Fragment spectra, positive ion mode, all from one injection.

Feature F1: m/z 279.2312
* 57.0701, 131 <C4H9+>
* 67.0542, 645 <C5H7+>
* 69.0698, 159 <C5H9+>
* 71.0854, 768 <C5H11+>
* 79.0540, 121 <C6H7+>
* 81.0697, 999 <C6H9+>
* 83.0853, 128 <C6H11+>
* 91.0540, 111 <C7H7+>
* 93.0697, 183 <C7H9+>
* 95.0853, 877 <C7H11+>
* 99.0802, 799 <C6H11O+>
* 105.0697, 119 <C8H9+>
* 107.0852, 171 <C8H11+>
* 109.1009, 411 <C8H13+>
* 119.0852, 116 <C9H11+>
* 121.1009, 176
* 123.1165, 207 <C9H15+>
* 135.1165, 165 <C10H15+>
* 137.1322, 177 <C10H17+>
* 147.1164, 549 <C11H15+>
* 149.0229, 625
* 153.1269, 134 <C10H17O+>
* 163.1477, 151 <C12H19+>
* 165.1269, 285 <C11H17O+>
* 173.1319, 122
* 243.2101, 159 <C18H27+ (2 H2O lost)>
* 261.2207, 216 <C18H29O+ (H2O lost)>
* 279.2310, 860 <C18H31O2+ precursor>
ID: Composition C18H31O2+; not identified further. Class: Fatty Acyls. RT 7.0 min.

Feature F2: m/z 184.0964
* 72.0807, 27 <C4H10N+>
* 81.0697, 30 <C6H9+>
* 83.0489, 19 <C5H7O+>
* 93.0696, 19 <C7H9+ (C2H5NO3 lost)>
* 97.0646, 41 <C6H9O+ (C3H5NO2 lost)>
* 111.0801, 27 <C7H11O+ (C2H3NO2 lost)>
* 121.0645, 36 <C8H9O+ (CH5NO2 lost)>
* 121.1008, 28
* 124.0753, 27 <C7H10NO+ (C2H4O2 lost)>
* 125.0594, 305 <C7H9O2+ (C2H5NO lost)>
* 139.0750, 419 <C8H11O2+ (CH3NO lost)>
* 140.0785, 21
* 141.0542, 33 <C7H9O3+ (C2H5N lost)>
* 142.0493, 39 <C6H8NO3+ (C3H6 lost)>
* 142.0859, 35 <C7H12NO2+ (C2H2O lost)>
* 157.0855, 59 <C8H13O3+ (HCN lost)>
* 166.0858, 112 <C9H12NO2+ (H2O lost)>
* 167.0698, 234 <C9H11O3+ (NH3 lost)>
* 167.1062, 19
* 184.0963, 999 <C9H14NO3+ precursor>
ID: C9H14NO3+; most likely C9H13NO3 as [M+H]+. No structure assigned. RT 7.0 min.
Possible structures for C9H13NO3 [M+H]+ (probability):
- 0.15 3-Aipta, CC(=O)C1=C(O)C(C(C)C)NC1=O
- 0.85 none of these

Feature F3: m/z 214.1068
* 57.0700, 110 <C4H9+>
* 85.0646, 63 <C5H9O+>
* 86.0962, 62 <C5H12N+>
* 140.0338, 60 <C6H6NO3+ (C4H10O lost)>
* 172.0964, 999 <C8H14NO3+ (C2H2O lost)>
* 173.0995, 45
* 196.0963, 97 <C10H14NO3+ (H2O lost)>
* 214.1069, 474 <C10H16NO4+ precursor>
ID: Composition C10H16NO4+; not identified further. RT 7.0 min.

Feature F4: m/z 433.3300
* 69.0699, 63 <C5H9+>
* 81.0697, 47 <C6H9+>
* 85.0646, 72 <C5H9O+>
* 95.0854, 51 <C7H11+>
* 113.0594, 67 <C6H9O2+>
* 119.0853, 56 <C9H11+>
* 121.1009, 54
* 145.1002, 50 <C11H13+>
* 147.1164, 78 <C11H15+>
* 159.1168, 54 <C12H15+>
* 161.1320, 177 <C12H17+>
* 173.1324, 48 <C13H17+>
* 215.1103, 52
* 216.1127, 50
* 255.2101, 540 <C19H27+>
* 256.2135, 80
* 271.2053, 79 <C19H27O+>
* 272.2086, 107
* 273.2207, 999 <C19H29O+>
* 274.2240, 124
* 317.2071, 58
* 357.2780, 80 <C24H37O2+ (C3H8O2 lost)>
* 378.0497, 96
* 392.0656, 59
* 414.2902, 81
* 415.3212, 279
* 416.3231, 72
* 433.3293, 180 <C27H45O4+ precursor>
ID: C27H45O4+; most likely C27H44O4 as [M+H]+. No structure assigned. RT 7.0 min.

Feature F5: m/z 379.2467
* 67.0542, 440 <C5H7+>
* 69.0698, 440 <C5H9+>
* 81.0697, 823 <C6H9+>
* 91.0539, 280 <C7H7+>
* 93.0697, 305 <C7H9+>
* 95.0489, 594 <C6H7O+>
* 95.0853, 717 <C7H11+>
* 105.0697, 353 <C8H9+>
* 107.0854, 395 <C8H11+>
* 109.1009, 877 <C8H13+>
* 119.0853, 518 <C9H11+>
* 121.1009, 678
* 123.0437, 775 <C7H7O2+>
* 133.1007, 392 <C10H13+>
* 145.1009, 452 <C11H13+>
* 147.1165, 472 <C11H15+>
* 155.0699, 518 <C8H11O3+>
* 159.1163, 347 <C12H15+>
* 161.1319, 295 <C12H17+>
* 170.0443, 676
* 187.1475, 490 <C14H19+>
* 189.1634, 970 <C14H21+>
* 201.1635, 320 <C15H21+>
* 203.1790, 584 <C15H23+>
* 311.1999, 456 <C21H27O2+ (CH8O3 lost)>
* 337.1759, 485
* 343.2256, 999 <C22H31O3+ (2 H2O lost)>
* 361.2365, 669 <C22H33O4+ (H2O lost)>
ID: C22H35O5+; most likely C22H34O5 as [M+H]+. No structure assigned. RT 7.1 min.

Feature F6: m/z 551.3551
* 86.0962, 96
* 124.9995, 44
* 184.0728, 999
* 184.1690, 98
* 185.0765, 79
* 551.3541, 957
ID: Not annotated. RT 7.1 min.

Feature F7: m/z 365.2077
* 168.1014, 79
* 177.0517, 913 <C8H10NaO3+>
* 178.0551, 44
* 198.1120, 374
* 365.2073, 999 <C22H30NaO3+ precursor>
ID: Composition C22H30NaO3+; not identified further. This ion alone may not settle the call. RT 7.1 min.

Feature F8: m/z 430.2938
* 95.0852, 40 <C7H11+>
* 105.0696, 46 <C8H9+>
* 119.0852, 41 <C9H11+>
* 161.1319, 175 <C12H17+>
* 163.1476, 53 <C12H19+>
* 170.1169, 265 <C9H16NO2+ (piece *c1c(O)c(C(C)CC)n(C)c1O)>
* 182.1169, 257 <C10H16NO2+>
* 196.0960, 73 <C10H14NO3+ (piece *C(=O)c1c(O)c(C(C)CC)n(C)c1O)>
* 196.1327, 67 <C11H18NO2+>
* 213.1629, 52 <C16H21+>
* 214.1066, 999 <C10H16NO4+>
* 215.1101, 62
* 225.1631, 60 <C17H21+>
* 271.2047, 247
* 316.2258, 65 <C20H30NO2+>
* 340.2256, 94 <C22H30NO2+ (C4H10O2 lost)>
* 355.2127, 45
* 358.2364, 74 <C22H32NO3+ (piece *C1C=CC2CC(C)CC(C)C2C1C(=O)c1c(O)c(C(C)CC)n(C)c1O)>
* 384.2877, 44 <C25H38NO2+ (CH2O2 lost)>
* 388.2829, 40 <C24H38NO3+ (C2H2O lost)>
* 394.2726, 122 <C26H36NO2+ (2 H2O lost)>
* 412.2829, 586 <C26H38NO3+ (H2O lost)>
* 413.2897, 109
* 430.2935, 64 <C26H40NO4+ precursor>
ID: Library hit: CCC(C)c1c(O)c(C(=O)C2C3C(C)CC(C)CC3C=CC2C2(C)OC2C)c(O)n1C; C26H39NO4; [M+H]+. Isomers are not excluded. RT 7.1 min.

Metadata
Sample origin: Alternaria
MS platform: Q Exactive
Method: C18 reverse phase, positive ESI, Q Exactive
Time: 3 weeks
Material: fungal culture extract
Extract: ethyl acetate
Data set: Chemical and Genetic Fungal Diversity
